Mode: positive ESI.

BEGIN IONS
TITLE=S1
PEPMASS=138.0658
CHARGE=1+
56.0501 999 C3H6N+ loss of C3H2N2O
69.0453 255 C3H5N2+ loss of C3H3NO
70.0657 230 C4H8N+ loss of C2N2O
80.0500 291 C5H6N+ loss of CH2N2O
83.0609 265 C4H7N2+ loss of C2HNO
95.0607 213 C5H7N2+ loss of HNCO
97.0764 677
111.0555 239 C5H7N2O+ loss of HCN
121.0762 502
138.0661 359 C6H8N3O+ (precursor)
END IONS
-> The ion is C6H8N3O+. Confidence 1.00. Eluted at 23.2 min.

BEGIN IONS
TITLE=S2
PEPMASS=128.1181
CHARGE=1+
58.0658 43 C3H8N+ loss of C3H6N2
59.0610 55 C2H7N2+ loss of C4H7N
70.0657 552 C4H8N+ loss of C2H6N2
84.0813 30
85.0402 41
85.0765 30
111.0920 999 C6H11N2+ loss of NH3
128.1183 103 C6H14N3+ (precursor)
END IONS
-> The ion is C6H14N3+. Confidence 1.00. Eluted at 23.1 min.
Candidates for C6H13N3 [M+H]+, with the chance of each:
- (2-methyl-1,4,5,6-tetrahydropyrimidin-6-yl)methanamine, CC1=NCCC(CN)N1 13%
- 3-(3-aminopropylamino)propanenitrile, N#CCCNCCCN 6%
- not listed 81%

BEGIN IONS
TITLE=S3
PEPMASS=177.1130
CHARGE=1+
54.0345 464 C3H4N+
68.0501 200 C4H6N+
95.0608 500 C5H7N2+ loss of C4H6N2
96.0686 96
109.0762 147 C6H9N2+ loss of C3H4N2
122.0714 166 C6H8N3+ loss of C3H5N
135.0664 101 C6H7N4+ loss of C3H6
136.0868 421 C7H10N3+ loss of C2H3N
150.1024 96 C8H12N3+ loss of HCN
177.1134 999 C9H13N4+ (precursor)
END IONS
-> The ion is C9H13N4+. Confidence 1.00. Eluted at 23.1 min.

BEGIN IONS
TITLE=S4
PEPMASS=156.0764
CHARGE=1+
56.0501 52 C3H6N+
68.0500 67 C4H6N+ loss of C2H4N2O2
69.0453 757 C3H5N2+ loss of C3H5NO2
81.0453 48 C4H5N2+ loss of C2H5NO2
83.0609 42 C4H7N2+ loss of C2H3NO2
84.0561 405 C3H6N3+ loss of C3H4O2
85.0401 80 C3H5N2O+ loss of C3H5NO
97.0763 62 C5H9N2+ loss of CHNO2
110.0716 999 C5H8N3+ loss of CH2O2
114.0663 52 C4H8N3O+ loss of C2H2O
END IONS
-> Ion C6H10N3O2+, likely [M+H]+ of C6H9N3O2; structure open. Confidence 0.88. Eluted at 23.2 min.
Candidates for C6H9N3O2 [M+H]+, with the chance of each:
- histidine, NC(Cc1c[nH]cn1)C(=O)O 14%
- 3-(1-Pyrazolyl)-alanine, NC(Cn1cccn1)C(=O)O 7%
- 2-(pyrazol-1-ylamino)propanoic acid, CC(Nn1cccn1)C(=O)O 7%
- not listed 72%

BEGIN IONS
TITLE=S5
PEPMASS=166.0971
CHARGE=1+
66.0344 69 C4H4N+
83.0609 164 C4H7N2+ loss of C4H5NO
107.0607 180 C6H7N2+ loss of C2H5NO
123.0748 44
124.0871 999 C6H10N3+ loss of C2H2O
125.0710 33
148.0868 38
166.0974 297 C8H12N3O+ (precursor)
END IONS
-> The ion is C8H12N3O+. Confidence 1.00. Eluted at 23.2 min.

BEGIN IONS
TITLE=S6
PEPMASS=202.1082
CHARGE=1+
68.0501 82 C4H6N+
79.0296 121 C4H3N2+
93.0451 191 C5H5N2+
120.0558 288 C6H6N3+ loss of C4H6N2
121.0635 103 C6H7N3+•
134.0712 131 C7H8N3+ loss of C3H4N2
161.0821 999 C8H9N4+ loss of C2H3N
162.0898 68
179.0926 107
202.1086 313 C10H12N5+ (precursor)
END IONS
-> The ion is C10H12N5+. Confidence 1.00. Eluted at 23.1 min.

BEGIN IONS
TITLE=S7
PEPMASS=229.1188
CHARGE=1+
106.0403 999 C5H4N3+
118.9675 600
119.9678 447
119.9709 167
119.9752 243
120.9756 212
147.0664 792 C7H7N4+ loss of C4H6N2
187.0978 198 C10H11N4+ loss of CH2N2
188.0930 412 C9H10N5+ loss of C2H3N
229.1196 431 C11H13N6+ (precursor)
END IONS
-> The ion is C11H13N6+. Another ion of the same compound would help confirm this. Confidence 0.97. Eluted at 23.2 min.

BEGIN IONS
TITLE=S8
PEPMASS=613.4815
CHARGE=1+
67.0549 999 C5H7+
79.0547 636 C6H7+
81.0704 902 C6H9+
91.0547 623 C7H7+
93.0703 581 C7H9+
95.0859 612 C7H11+
105.0702 581 C8H9+
107.0858 308 C8H11+
119.0856 378 C9H11+
131.0855 338 C10H11+
END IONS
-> Ion C39H65O5+, likely [M+H]+ of C39H64O5; structure open. Likely class: Glycerolipids. Confidence 0.98. Eluted at 23.3 min.

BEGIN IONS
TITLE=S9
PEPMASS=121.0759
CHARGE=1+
54.0344 31
80.0374 46
80.0500 68 C5H6N+ loss of C2H3N
81.0452 999 C4H5N2+ loss of C3H4
93.0451 40 C5H5N2+ loss of C2H4
94.0655 83 C6H8N+ loss of HCN
106.0402 72
106.0528 30
121.0761 259 C7H9N2+ (precursor)
END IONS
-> The ion is C7H9N2+. Confidence 0.97. Eluted at 23.1 min.

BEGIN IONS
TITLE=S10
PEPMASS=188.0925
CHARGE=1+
79.0296 177 C4H3N2+
93.0451 179 C5H5N2+ loss of C4H5N3
106.0402 215 C5H4N3+ loss of C4H6N2
120.0558 484 C6H6N3+ loss of C3H4N2
146.0712 201 C8H8N3+ loss of CH2N2
147.0664 769 C7H7N4+ loss of C2H3N
148.0742 206 C7H8N4+•
161.0820 327 C8H9N4+ loss of HCN
165.0770 187
188.0930 999 C9H10N5+ (precursor)
END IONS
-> The ion is C9H10N5+. Confidence 1.00. Eluted at 23.2 min.

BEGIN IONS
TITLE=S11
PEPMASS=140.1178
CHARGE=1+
57.0454 99 C2H5N2+ loss of C5H9N
57.9354 114
58.0294 78
68.0501 91 C4H6N+ loss of C3H8N2
71.0610 157 C3H7N2+ loss of C4H7N
95.0607 137 C5H7N2+ loss of C2H7N
98.0717 999 C4H8N3+ loss of C3H6
116.9721 179
122.0714 550
140.1181 131 C7H14N3+ (precursor)
END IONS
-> The ion is C7H14N3+. Confidence 1.00. Eluted at 23.1 min.

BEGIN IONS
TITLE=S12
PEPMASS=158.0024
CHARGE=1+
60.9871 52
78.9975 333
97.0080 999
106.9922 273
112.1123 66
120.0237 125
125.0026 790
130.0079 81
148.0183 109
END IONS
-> No confident match or formula. Eluted at 23.3 min.

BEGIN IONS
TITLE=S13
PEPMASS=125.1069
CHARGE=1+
56.0501 119 C3H6N+ loss of C4H7N
70.0657 96 C4H8N+ loss of C3H5N
82.0486 126
82.0657 146 C5H8N+ loss of C2H5N
83.0609 999 C4H7N2+ loss of C3H6
84.0642 108
84.0813 132 C5H10N+ loss of C2H3N
97.0765 114 C5H9N2+ loss of C2H4
108.0810 134 C7H10N+ loss of NH3
125.1074 399 C7H13N2+ (precursor)
END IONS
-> The ion is C7H13N2+. Confidence 0.99. Eluted at 23.2 min.

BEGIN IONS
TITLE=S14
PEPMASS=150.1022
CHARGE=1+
67.0297 252 C3H3N2+ loss of C5H9N
68.0331 119
68.0501 313 C4H6N+ loss of C4H6N2
82.0657 147 C5H8N+ loss of C3H4N2
95.0608 135 C5H7N2+ loss of C3H5N
107.0607 154 C6H7N2+ loss of C2H5N
109.0763 524 C6H9N2+ loss of C2H3N
110.0841 401
123.0918 162 C7H11N2+ loss of HCN
150.1025 999 C8H12N3+ (precursor)
END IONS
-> The ion is C8H12N3+. Confidence 0.97. Eluted at 23.2 min.

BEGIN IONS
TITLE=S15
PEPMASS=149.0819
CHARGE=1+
67.0297 415 C3H3N2+ loss of C4H6N2
67.0423 58
68.0501 56 C4H6N+ loss of C3H3N3
81.0452 202 C4H5N2+ loss of C3H4N2
107.0606 105 C6H7N2+ loss of CH2N2
108.0559 173 C5H6N3+ loss of C2H3N
108.0684 160 C6H8N2+•
122.0713 297 C6H8N3+ loss of HCN
132.0556 56 C7H6N3+ loss of NH3
149.0822 999 C7H9N4+ (precursor)
END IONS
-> The ion is C7H9N4+. Confidence 1.00. Eluted at 23.1 min.

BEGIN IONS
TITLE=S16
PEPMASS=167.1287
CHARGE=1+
56.0501 110 C3H6N+
59.0610 83 C2H7N2+
82.0656 85 C5H8N+ loss of C3H7N3
109.0763 208 C6H9N2+ loss of C2H6N2
110.0840 83
124.0870 125 C6H10N3+ loss of C2H5N
125.0823 999 C5H9N4+ loss of C3H6
125.0901 152
150.1025 219 C8H12N3+ loss of NH3
167.1289 314 C8H15N4+ (precursor)
END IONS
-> The ion is C8H15N4+. Confidence 1.00. Eluted at 23.1 min.

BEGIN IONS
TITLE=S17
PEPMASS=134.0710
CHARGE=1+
51.9406 19
66.0344 87 C4H4N+ loss of C3H4N2
67.0297 19 C3H3N2+ loss of C4H5N
80.0500 63 C5H6N+ loss of C2H2N2
93.0452 161 C5H5N2+ loss of C2H3N
94.0529 31 C5H6N2+•
107.0606 150 C6H7N2+ loss of HCN
108.0559 20 C5H6N3+ loss of C2H2
125.0710 28
134.0713 999 C7H8N3+ (precursor)
END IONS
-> The ion is C7H8N3+. Confidence 1.00. Eluted at 23.2 min.

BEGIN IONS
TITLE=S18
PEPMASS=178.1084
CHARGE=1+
68.0501 315 C4H6N+
69.0453 171 C3H5N2+
95.0607 481 C5H7N2+ loss of C3H5N3
96.0560 199 C4H6N3+ loss of C4H6N2
110.0715 614 C5H8N3+ loss of C3H4N2
120.0557 166 C6H6N3+ loss of C2H6N2
136.0869 834 C7H10N3+ loss of CH2N2
137.0821 751 C6H9N4+ loss of C2H3N
161.0821 271 C8H9N4+ loss of NH3
178.1086 999 C8H12N5+ (precursor)
END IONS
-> The ion is C8H12N5+. Confidence 0.98. Eluted at 23.2 min.

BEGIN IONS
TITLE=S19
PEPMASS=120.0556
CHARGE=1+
52.0189 134 C3H2N+ loss of C3H4N2
66.0344 77 C4H4N+ loss of C2H2N2
67.0296 18 C3H3N2+ loss of C3H3N
68.0500 21
78.0344 16 C5H4N+ loss of CH2N2
79.0296 216 C4H3N2+ loss of C2H3N
80.0374 114 C4H4N2+•
93.0451 346 C5H5N2+ loss of HCN
111.0555 23
120.0558 999 C6H6N3+ (precursor)
END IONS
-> The ion is C6H6N3+. Confidence 1.00. Eluted at 23.2 min.

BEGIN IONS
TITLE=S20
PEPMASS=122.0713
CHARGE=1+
54.0345 155 C3H4N+ loss of C3H4N2
67.0296 15 C3H3N2+ loss of C3H5N
68.0501 80 C4H6N+ loss of C2H2N2
70.0657 12
81.0452 293 C4H5N2+ loss of C2H3N
82.0530 96
95.0608 176 C5H7N2+ loss of HCN
105.0449 36 C6H5N2+ loss of NH3
107.0480 13
122.0714 999 C6H8N3+ (precursor)
END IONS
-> The ion is C6H8N3+. Confidence 1.00. Eluted at 23.2 min.

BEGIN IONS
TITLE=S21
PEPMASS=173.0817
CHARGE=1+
78.0343 70 C5H4N+ loss of C4H5N3
91.0295 412 C5H3N2+ loss of C4H6N2
92.0373 52 C5H4N2+•
105.0450 309 C6H5N2+ loss of C3H4N2
119.0606 81 C7H7N2+ loss of C2H2N2
132.0557 454 C7H6N3+ loss of C2H3N
133.0635 104 C7H7N3+•
146.0712 204 C8H8N3+ loss of HCN
150.0661 78
173.0821 999 C9H9N4+ (precursor)
END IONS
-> The ion is C9H9N4+. Confidence 0.99. Eluted at 23.2 min.

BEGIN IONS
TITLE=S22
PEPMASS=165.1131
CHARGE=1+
56.0501 106 C3H6N+
68.0501 184 C4H6N+ loss of C4H7N3
81.0452 202 C4H5N2+ loss of C4H8N2
83.0609 248 C4H7N2+ loss of C4H6N2
95.0607 213 C5H7N2+ loss of C3H6N2
122.0714 999 C6H8N3+ loss of C2H5N
123.0666 134 C5H7N4+ loss of C3H6
124.0870 430 C6H10N3+ loss of C2H3N
148.0868 130 C8H10N3+ loss of NH3
165.1134 504 C8H13N4+ (precursor)
END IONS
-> The ion is C8H13N4+. Confidence 1.00. Eluted at 23.1 min.

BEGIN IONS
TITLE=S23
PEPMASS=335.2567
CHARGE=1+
55.0549 236 C4H7+
57.0341 220 C3H5O+
67.0548 999 C5H7+
79.0548 539 C6H7+
81.0704 744 C6H9+
91.0546 324 C7H7+
93.0703 446 C7H9+
95.0859 511 C7H11+
107.0858 199 C8H11+
335.2576 278 C21H35O3+ (precursor)
END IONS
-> The ion is C21H35O3+. Confidence 1.00. Eluted at 23.2 min.

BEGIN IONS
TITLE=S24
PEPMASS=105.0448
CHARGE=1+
54.0345 34
55.0185 241
64.0188 999 C4H2N+ loss of C2H3N
78.0344 55 C5H4N+ loss of HCN
105.0450 399 C6H5N2+ (precursor)
END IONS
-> The ion is C6H5N2+. Possibly formed in the source. Confidence 0.96. Eluted at 23.1 min.

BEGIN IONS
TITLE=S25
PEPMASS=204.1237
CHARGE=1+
56.0501 205 C3H6N+
81.0452 388 C4H5N2+
95.0608 329 C5H7N2+
110.0715 237 C5H8N3+ loss of C5H6N2
122.0714 493 C6H8N3+ loss of C4H6N2
124.0870 214 C6H10N3+ loss of C4H4N2
136.0868 233 C7H10N3+ loss of C3H4N2
163.0977 611 C8H11N4+ loss of C2H3N
187.0977 209 C10H11N4+ loss of NH3
204.1243 999 C10H14N5+ (precursor)
END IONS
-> The ion is C10H14N5+. Confidence 0.95. Eluted at 23.2 min.

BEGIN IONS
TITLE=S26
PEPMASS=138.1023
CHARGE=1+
54.0345 96 C3H4N+ loss of C4H8N2
56.0501 426 C3H6N+ loss of C4H6N2
70.0657 121 C4H8N+ loss of C3H4N2
80.0500 122 C5H6N+ loss of C2H6N2
81.0452 91 C4H5N2+ loss of C3H7N
83.0609 97 C4H7N2+ loss of C3H5N
95.0607 103 C5H7N2+ loss of C2H5N
97.0764 309 C5H9N2+ loss of C2H3N
121.0761 234 C7H9N2+ loss of NH3
138.1025 999 C7H12N3+ (precursor)
END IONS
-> The ion is C7H12N3+. Confidence 1.00. Eluted at 23.2 min.

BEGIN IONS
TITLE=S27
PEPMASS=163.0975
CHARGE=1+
54.0345 143 C3H4N+
56.9655 231
68.0501 150 C4H6N+ loss of C4H5N3
71.9408 210
81.0451 245 C4H5N2+ loss of C4H6N2
100.0247 238
122.0713 554 C6H8N3+ loss of C2H3N
136.0869 166 C7H10N3+ loss of HCN
140.0295 520
163.0977 999 C8H11N4+ (precursor)
END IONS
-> The ion is C8H11N4+. Confidence 1.00. Eluted at 23.3 min.

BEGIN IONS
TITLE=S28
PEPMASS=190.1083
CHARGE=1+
67.0297 999 C3H3N2+
80.0500 682 C5H6N+
81.0452 326 C4H5N2+
108.0559 347 C5H6N3+ loss of C4H6N2
110.0715 449 C5H8N3+ loss of C4H4N2
122.0714 345 C6H8N3+ loss of C3H4N2
124.0870 296 C6H10N3+ loss of C3H2N2
149.0822 897 C7H9N4+ loss of C2H3N
150.0899 284 C7H10N4+•
190.1087 997 C9H12N5+ (precursor)
END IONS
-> The ion is C9H12N5+. Confidence 0.96. Eluted at 23.1 min.

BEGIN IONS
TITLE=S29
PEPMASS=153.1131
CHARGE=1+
70.0657 392 C4H8N+ loss of C3H5N3
89.0024 863
95.0608 327 C5H7N2+ loss of C2H6N2
110.0715 382 C5H8N3+ loss of C2H5N
111.0919 219 C6H11N2+ loss of CH2N2
112.0182 333
112.0872 999 C5H10N3+ loss of C2H3N
117.9597 390
136.0869 346 C7H10N3+ loss of NH3
153.1134 543 C7H13N4+ (precursor)
END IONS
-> The ion is C7H13N4+. Confidence 0.97. Eluted at 23.2 min.

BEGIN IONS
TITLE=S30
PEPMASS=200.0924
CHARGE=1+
66.0345 764 C4H4N+
118.0401 649 C6H4N3+ loss of C4H6N2
120.0557 190 C6H6N3+ loss of C4H4N2
132.0556 257 C7H6N3+ loss of C3H4N2
133.0634 326 C7H7N3+•
136.0505 322
159.0665 999 C8H7N4+ loss of C2H3N
160.0743 497 C8H8N4+•
173.0822 182 C9H9N4+ loss of HCN
200.0930 706 C10H10N5+ (precursor)
END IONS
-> The ion is C10H10N5+. Confidence 1.00. Eluted at 23.2 min.

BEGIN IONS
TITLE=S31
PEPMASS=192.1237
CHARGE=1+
81.0452 223 C4H5N2+
108.0559 261 C5H6N3+ loss of C4H8N2
109.0763 248 C6H9N2+ loss of C3H5N3
110.0716 686 C5H8N3+ loss of C4H6N2
111.0794 401
134.0713 274 C7H8N3+ loss of C2H6N2
149.0821 305 C7H9N4+ loss of C2H5N
151.0978 405 C7H11N4+ loss of C2H3N
175.0978 263 C9H11N4+ loss of NH3
192.1243 999 C9H14N5+ (precursor)
END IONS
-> The ion is C9H14N5+. Confidence 1.00. Eluted at 23.2 min.

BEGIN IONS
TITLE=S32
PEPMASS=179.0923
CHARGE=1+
68.0501 348 C4H6N+
69.0453 160 C3H5N2+
81.0452 83 C4H5N2+ loss of C4H6N2O
95.0608 516 C5H7N2+ loss of C3H4N2O
96.0560 70 C4H6N3+ loss of C4H5NO
110.0715 131 C5H8N3+ loss of C3H3NO
120.0557 101 C6H6N3+ loss of C2H5NO
122.0714 80 C6H8N3+ loss of C2H3NO
137.0821 999 C6H9N4+ loss of C2H2O
179.0926 264 C8H11N4O+ (precursor)
END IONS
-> The ion is C8H11N4O+. Confidence 0.98. Eluted at 23.2 min.

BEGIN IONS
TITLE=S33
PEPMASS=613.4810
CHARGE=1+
67.0548 999 C5H7+
79.0548 684 C6H7+
81.0704 956 C6H9+
91.0547 648 C7H7+
93.0703 620 C7H9+
95.0859 598 C7H11+
105.0701 495 C8H9+
107.0858 331 C8H11+
119.0857 445 C9H11+
131.0855 341 C10H11+
END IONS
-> Ion C39H65O5+, likely [M+H]+ of C39H64O5; structure open. Likely class: Glycerolipids. Confidence 0.98. Eluted at 23.2 min.

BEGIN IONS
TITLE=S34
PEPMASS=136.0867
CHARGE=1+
54.0345 74 C3H4N+ loss of C4H6N2
56.0501 27 C3H6N+ loss of C4H4N2
68.0501 209 C4H6N+ loss of C3H4N2
81.0452 36 C4H5N2+ loss of C3H5N
93.0451 32 C5H5N2+ loss of C2H5N
95.0608 342 C5H7N2+ loss of C2H3N
96.0686 461
109.0763 592 C6H9N2+ loss of HCN
119.0606 39 C7H7N2+ loss of NH3
136.0869 999 C7H10N3+ (precursor)
END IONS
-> The ion is C7H10N3+. Confidence 1.00. Eluted at 23.2 min.

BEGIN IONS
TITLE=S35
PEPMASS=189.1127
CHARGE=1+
66.0344 282 C4H4N+
67.0297 154 C3H3N2+
80.0500 136 C5H6N+
107.0607 566 C6H7N2+ loss of C4H6N2
109.0763 95 C6H9N2+ loss of C4H4N2
121.0761 123 C7H9N2+ loss of C3H4N2
147.0664 93 C7H7N4+ loss of C3H6
148.0869 639 C8H10N3+ loss of C2H3N
162.1024 101 C9H12N3+ loss of HCN
189.1134 999 C10H13N4+ (precursor)
END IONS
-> The ion is C10H13N4+. Confidence 1.00. Eluted at 23.1 min.

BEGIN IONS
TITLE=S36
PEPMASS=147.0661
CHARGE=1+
64.9279 211
65.0266 85 C4H3N+•
79.0296 218 C4H3N2+ loss of C3H4N2
93.0451 170 C5H5N2+ loss of C2H2N2
105.0450 203 C6H5N2+ loss of CH2N2
106.0403 258 C5H4N3+ loss of C2H3N
107.0481 175 C5H5N3+•
120.0558 555 C6H6N3+ loss of HCN
123.9645 188
147.0665 999 C7H7N4+ (precursor)
END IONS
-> The ion is C7H7N4+. Confidence 1.00. Eluted at 23.1 min.

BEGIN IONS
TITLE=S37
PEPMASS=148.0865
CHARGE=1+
56.0501 20 C3H6N+ loss of C5H4N2
66.0345 197 C4H4N+ loss of C4H6N2
67.0422 25
80.0500 106 C5H6N+ loss of C3H4N2
107.0607 474 C6H7N2+ loss of C2H3N
108.0685 63 C6H8N2+•
121.0762 89 C7H9N2+ loss of HCN
125.0711 28
133.0634 30
148.0869 999 C8H10N3+ (precursor)
END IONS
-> The ion is C8H10N3+. Confidence 1.00. Eluted at 23.2 min.

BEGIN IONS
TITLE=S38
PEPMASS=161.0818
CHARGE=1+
66.0344 92 C4H4N+ loss of C4H5N3
68.0500 86 C4H6N+ loss of C4H3N3
79.0296 195 C4H3N2+ loss of C4H6N2
93.0451 314 C5H5N2+ loss of C3H4N2
107.0605 53 C6H7N2+ loss of C2H2N2
120.0557 999 C6H6N3+ loss of C2H3N
121.0635 366 C6H7N3+•
134.0712 215 C7H8N3+ loss of HCN
138.0661 88
161.0820 730 C8H9N4+ (precursor)
END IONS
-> The ion is C8H9N4+. Confidence 1.00. Eluted at 23.2 min.

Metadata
Sample origin: Arabidopsis thaliana
Instrument: Q Exactive
Time: 3 h after wounding
Method: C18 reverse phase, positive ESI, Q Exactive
Setting: ambient light
Treatment: wounding
Extract: methanol-water (1:1)
Material: leaves
Genotype: wild type (Col)
Data set: Athaliana WT mutant 0-6h positive mode
Accession: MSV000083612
